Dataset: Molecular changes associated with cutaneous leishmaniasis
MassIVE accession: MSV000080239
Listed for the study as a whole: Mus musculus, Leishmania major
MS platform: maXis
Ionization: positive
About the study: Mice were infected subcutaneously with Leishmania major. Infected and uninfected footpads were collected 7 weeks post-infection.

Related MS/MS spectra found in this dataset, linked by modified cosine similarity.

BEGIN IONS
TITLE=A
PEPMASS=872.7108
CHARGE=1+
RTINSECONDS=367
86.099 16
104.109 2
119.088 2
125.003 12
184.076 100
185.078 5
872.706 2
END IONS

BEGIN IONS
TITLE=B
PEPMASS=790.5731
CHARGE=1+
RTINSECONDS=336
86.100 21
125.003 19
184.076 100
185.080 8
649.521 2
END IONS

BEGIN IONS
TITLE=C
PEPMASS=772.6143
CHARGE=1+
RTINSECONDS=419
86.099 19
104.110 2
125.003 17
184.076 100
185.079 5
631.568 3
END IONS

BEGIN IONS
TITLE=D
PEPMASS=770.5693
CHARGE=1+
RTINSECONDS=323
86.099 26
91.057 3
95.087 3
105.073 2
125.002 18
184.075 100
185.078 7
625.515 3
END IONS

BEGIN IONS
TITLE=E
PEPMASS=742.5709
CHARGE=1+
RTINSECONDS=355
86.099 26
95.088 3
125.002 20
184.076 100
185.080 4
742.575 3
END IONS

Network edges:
B - E: 48.002 (+C4)
C - E: 30.043 (+C2H6)
D - E: 27.998 (+CO)
A - B: 82.138 (+C4H18O)

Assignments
E: Lipid: PC O-34:3 (C42H80NO7P, [M+H]+).
B: Lipid PC O-38:7 (C46H80NO7P, [M+H]+); chains and positions are not fixed.
C: Lipid PC O-36:2 (C44H86NO7P, [M+H]+); chains and positions are not fixed.
D: The ion is C43H81NO8P+. Class: Glycerophospholipids.
A: Level 3: PC 42:1 | C50H98NO8P | [M+H]+.
